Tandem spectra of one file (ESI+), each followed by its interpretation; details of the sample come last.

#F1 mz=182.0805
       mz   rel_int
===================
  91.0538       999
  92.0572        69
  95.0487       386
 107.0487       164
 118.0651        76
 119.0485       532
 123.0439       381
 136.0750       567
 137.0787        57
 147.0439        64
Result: C9H11NO3, seen as [M+H]+. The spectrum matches Tyrosine, NC(Cc1ccc(O)cc1)C(=O)O (MSI level 2). No standard was run, so an isomer is possible. RT 23 s.
Peaks:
  91.0538 C7H7+ benzyl/tropylium
  95.0487 C6H7O+ (loss of C3H5NO2)
  107.0487 C7H7O+ hydroxybenzyl
  118.0651 C8H8N+ (loss of CH2O2 + H2O)
  119.0485 C8H7O+ (loss of CH5NO2)
  123.0439 C7H7O2+ (loss of C2H5NO)
  136.0750 C8H10NO+ tyrosine immonium
  147.0439 C9H7O2+ (loss of H2O + NH3)

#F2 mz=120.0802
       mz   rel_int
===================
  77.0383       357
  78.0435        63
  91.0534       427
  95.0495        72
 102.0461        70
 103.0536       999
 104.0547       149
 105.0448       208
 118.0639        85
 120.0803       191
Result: The ion is C8H10N+. RT 44 s.
Peaks:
  77.0383 C6H5+ (loss of C2H5N)
  91.0534 C7H7+ (loss of CH3N)
  103.0536 C8H7+ (loss of NH3)
  120.0803 precursor

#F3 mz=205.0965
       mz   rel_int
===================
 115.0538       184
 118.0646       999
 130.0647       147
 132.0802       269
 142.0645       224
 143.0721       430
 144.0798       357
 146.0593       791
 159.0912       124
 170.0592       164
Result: C11H12N2O2, seen as [M+H]+. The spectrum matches Tryptophan, NC(Cc1c[nH]c2ccccc12)C(=O)O (MSI level 2). Isomers are not excluded. RT 95 s.
Peaks:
  115.0538 C9H7+ (loss of C2H6N2O2)
  118.0646 C8H8N+ (loss of C3H5NO2)
  130.0647 C9H8N+ indolylmethyl (quinolinium)
  132.0802 C9H10N+ (loss of C2H3NO2)
  142.0645 C10H8N+ (loss of CH5NO2)
  144.0798 C10H10N+ (loss of CH3NO2)
  146.0593 C9H8NO+ (loss of C2H5NO)
  159.0912 C10H11N2+ tryptophan immonium
  170.0592 C11H8NO+ (loss of H2O + NH3)

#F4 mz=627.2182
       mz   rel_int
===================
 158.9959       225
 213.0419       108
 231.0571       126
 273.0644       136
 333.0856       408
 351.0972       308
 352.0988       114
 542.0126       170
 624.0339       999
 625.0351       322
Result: Not annotated. RT 168 s.

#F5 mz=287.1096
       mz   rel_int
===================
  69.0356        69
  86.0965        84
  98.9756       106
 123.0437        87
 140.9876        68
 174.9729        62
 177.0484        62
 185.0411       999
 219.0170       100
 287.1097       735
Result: No annotation. RT 177 s.

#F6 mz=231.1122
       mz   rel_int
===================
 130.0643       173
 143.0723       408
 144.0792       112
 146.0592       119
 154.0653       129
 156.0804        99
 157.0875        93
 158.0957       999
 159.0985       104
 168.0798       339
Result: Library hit: Tetrahydroharman-3-carboxylic acid; C13H14N2O2; [M+H]+; CC1NC(C(=O)O)Cc2c1[nH]c1ccccc21. Isomers are not excluded. RT 179 s.
Peaks:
  130.0643 C9H8N+ indolylmethyl (quinolinium)
  144.0792 C10H10N+ (loss of C3H5NO2)
  146.0592 C9H8NO+ (loss of C4H7NO)
  154.0653 C11H8N+ (loss of C2H7NO2)
  156.0804 C11H10N+ (loss of C2H5NO2)
  158.0957 C11H12N+ (loss of C2H3NO2)
  168.0798 C12H10N+ (loss of CH5NO2)

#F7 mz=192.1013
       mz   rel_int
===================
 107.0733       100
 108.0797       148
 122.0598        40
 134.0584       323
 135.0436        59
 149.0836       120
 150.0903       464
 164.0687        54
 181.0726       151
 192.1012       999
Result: The ion is C11H14NO2+. Class: Pyridines and derivatives. RT 206 s.
Peaks:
  108.0797 C7H10N+ (loss of C4H4O2)
  122.0598 C7H8NO+ (loss of C4H6O)
  134.0584 C8H8NO+ (loss of C3H6O)
  135.0436 C8H7O2+ (loss of C3H7N)
  150.0903 C9H12NO+ (loss of C2H2O)
  164.0687 C9H10NO2+ (loss of C2H4)
  192.1012 precursor

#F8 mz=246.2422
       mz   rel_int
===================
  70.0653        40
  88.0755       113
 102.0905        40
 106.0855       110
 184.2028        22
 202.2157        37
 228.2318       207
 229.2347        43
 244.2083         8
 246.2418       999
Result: The ion is C14H32NO2+. Class: Fatty Acyls. RT 313 s.
Peaks:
  202.2157 C12H28NO+ (loss of C2H4O)
  228.2318 C14H30NO+ (loss of H2O)
  246.2418 precursor

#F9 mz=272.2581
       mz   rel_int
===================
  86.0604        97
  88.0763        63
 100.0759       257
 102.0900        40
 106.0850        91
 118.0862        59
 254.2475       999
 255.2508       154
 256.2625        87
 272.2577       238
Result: Ion C16H34NO2+, likely [M+H]+ of C16H33NO2; structure open. RT 362 s.
Ranked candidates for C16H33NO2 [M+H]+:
  CCCCCCCCCCCCN1CCOC(O)C1 (in silico) (0.11)
  not listed (0.89)
Peaks:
  86.0604 C4H8NO+
  88.0763 C4H10NO+
  100.0759 C5H10NO+
  106.0850 C4H12NO2+
  118.0862 C5H12NO2+
  254.2475 C16H32NO+ (loss of H2O)
  272.2577 precursor

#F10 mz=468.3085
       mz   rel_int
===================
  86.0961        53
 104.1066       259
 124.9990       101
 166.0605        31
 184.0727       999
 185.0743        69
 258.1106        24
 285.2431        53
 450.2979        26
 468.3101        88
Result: [M+H]+ of LPC 14:0, C22H46NO7P (rule-based lipid annotation). RT 392 s.
Peaks:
  86.0961 C5H12N+
  104.1066 C5H14NO+
  124.9990 C2H6O4P+
  184.0727 C5H15NO4P+
  285.2431 C17H33O3+
  468.3101 precursor

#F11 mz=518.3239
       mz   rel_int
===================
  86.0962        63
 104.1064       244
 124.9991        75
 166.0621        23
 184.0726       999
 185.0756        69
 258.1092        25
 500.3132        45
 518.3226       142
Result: [M+H]+ of LPC 18:3, C26H48NO7P (rule-based lipid annotation). The chain is known only by its carbons and double bonds. RT 397 s.
Peaks:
  86.0962 C5H12N+
  104.1064 C5H14NO+
  124.9991 C2H6O4P+
  184.0726 C5H15NO4P+
  500.3132 C26H47NO6P+ (loss of H2O)
  518.3226 precursor

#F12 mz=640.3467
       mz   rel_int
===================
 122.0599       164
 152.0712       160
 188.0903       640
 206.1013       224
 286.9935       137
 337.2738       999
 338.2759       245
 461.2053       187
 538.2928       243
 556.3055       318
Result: Ion C29H55NO12P+, likely [M+H]+ of C29H54NO12P; structure open. Class: Glycerophospholipids. RT 403 s.
Ranked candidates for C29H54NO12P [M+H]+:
  CCCCCC=CCC=CCCCCCCCC(=O)OCC(O)COP(=O)(O)OCCNCC1(O)OCC(O)C(O)C1O (0.44)
  CCCCCC=CCC=CCCCCCCCC(=O)OC(CO)COP(=O)(O)OCCNCC1(O)OCC(O)C(O)C1O (0.27)
  Hexosyl LPE 18:2, CCCCCC=CCC=CCCCCCCCC(=O)OC(CO)COP(=O)(O)OCCNC1OC(CO)C(O)C(O)C1O (0.06)
  not listed (0.23)
Peaks:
  122.0599 C7H8NO+
  152.0712 C8H10NO2+
  188.0903 C8H14NO4+
  206.1013 C8H16NO5+
  337.2738 C21H37O3+

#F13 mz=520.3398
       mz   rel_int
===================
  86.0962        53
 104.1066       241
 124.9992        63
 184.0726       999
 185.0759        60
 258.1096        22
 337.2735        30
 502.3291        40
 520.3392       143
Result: LPC 18:2, C26H50NO7P, [M+H]+; lysophosphatidylcholine by its class-specific fragments. RT 415 s.
Peaks:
  86.0962 C5H12N+
  104.1066 C5H14NO+
  124.9992 C2H6O4P+
  184.0726 C5H15NO4P+
  502.3291 C26H49NO6P+ (loss of H2O)
  520.3392 precursor

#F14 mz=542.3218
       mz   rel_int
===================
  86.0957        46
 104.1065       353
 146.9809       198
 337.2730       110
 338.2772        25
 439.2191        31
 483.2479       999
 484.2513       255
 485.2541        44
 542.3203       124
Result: Ion C26H50NNaO7P+, likely [M+Na]+ of C26H50NO7P; structure open. Class: Glycerophospholipids. RT 415 s.
Peaks:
  86.0957 C5H12N+
  104.1065 C5H14NO+
  146.9809 C2H5NaO4P+
  483.2479 C23H41NaO7P+ (loss of C3H9N)
  542.3203 precursor

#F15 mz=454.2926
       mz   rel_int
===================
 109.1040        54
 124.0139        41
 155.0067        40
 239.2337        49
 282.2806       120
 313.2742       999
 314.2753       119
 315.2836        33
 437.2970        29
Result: Level 3: LPE 16:0 | C21H44NO7P | [M+H]+. Branching and the place of the chain on the backbone are not determined. RT 423 s.
Peaks:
  124.0139 C2H7NO3P+
  239.2337 C16H31O+
  282.2806 C18H36NO+
  313.2742 C19H37O3+

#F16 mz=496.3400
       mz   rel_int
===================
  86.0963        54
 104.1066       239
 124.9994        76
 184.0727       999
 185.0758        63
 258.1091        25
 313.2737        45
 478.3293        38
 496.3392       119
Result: Level 3: LPC 16:0 | C24H50NO7P | [M+H]+. RT 426 s.
Peaks:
  86.0963 C5H12N+
  104.1066 C5H14NO+
  124.9994 C2H6O4P+
  184.0727 C5H15NO4P+
  313.2737 C19H37O3+
  496.3392 precursor

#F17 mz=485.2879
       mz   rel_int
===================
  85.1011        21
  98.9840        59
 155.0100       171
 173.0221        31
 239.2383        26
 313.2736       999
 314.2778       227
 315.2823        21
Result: [M+H]+ of LPG 16:0, C22H45O9P; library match, given at the level the spectrum supports. Branching and the place of the chain on the backbone are not determined. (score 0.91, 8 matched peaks). RT 434 s.
Peaks:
  155.0100 C3H8O5P+
  239.2383 C16H31O+
  313.2736 C19H37O3+

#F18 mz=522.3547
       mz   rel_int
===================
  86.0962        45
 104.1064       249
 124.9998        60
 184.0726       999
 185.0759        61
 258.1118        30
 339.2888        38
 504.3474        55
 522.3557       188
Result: Level 3: LPC 18:1 | C26H52NO7P | [M+H]+. Double-bond position and branching are not determined. RT 435 s.
Peaks:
  86.0962 C5H12N+
  104.1064 C5H14NO+
  124.9998 C2H6O4P+
  184.0726 C5H15NO4P+
  504.3474 C26H51NO6P+ (loss of H2O)
  522.3557 precursor

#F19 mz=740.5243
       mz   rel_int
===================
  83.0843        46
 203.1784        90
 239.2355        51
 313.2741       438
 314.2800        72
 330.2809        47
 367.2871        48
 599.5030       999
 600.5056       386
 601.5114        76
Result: Lipid: PE 36:4 (C41H74NO8P, [M+H]+). Sum composition; the individual chains are not resolved. RT 449 s.
Peaks:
  83.0843 C6H11+
  203.1784 C15H23+
  239.2355 C16H31O+
  313.2741 C19H37O3+
  330.2809 C22H36NO+
  599.5030 C39H67O4+

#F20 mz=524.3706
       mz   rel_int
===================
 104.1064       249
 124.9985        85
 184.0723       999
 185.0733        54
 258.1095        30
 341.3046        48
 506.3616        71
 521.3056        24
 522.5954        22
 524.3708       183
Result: Level 3: LPC 18:0 | C26H54NO7P | [M+H]+. The spectrum gives chain length, not branching or attachment site. RT 462 s.
Peaks:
  104.1064 C5H14NO+
  124.9985 C2H6O4P+
  184.0723 C5H15NO4P+
  341.3046 C21H41O3+
  506.3616 C26H53NO6P+ (loss of H2O)
  524.3708 precursor

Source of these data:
Source given for the study: food metagenome
Instrument: maXis
Preparation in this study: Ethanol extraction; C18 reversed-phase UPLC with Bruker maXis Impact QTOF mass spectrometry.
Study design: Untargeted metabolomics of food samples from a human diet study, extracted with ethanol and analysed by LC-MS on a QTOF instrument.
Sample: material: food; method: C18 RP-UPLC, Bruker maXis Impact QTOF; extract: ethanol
Title: ONR - Human Diet - QTOF
MassIVE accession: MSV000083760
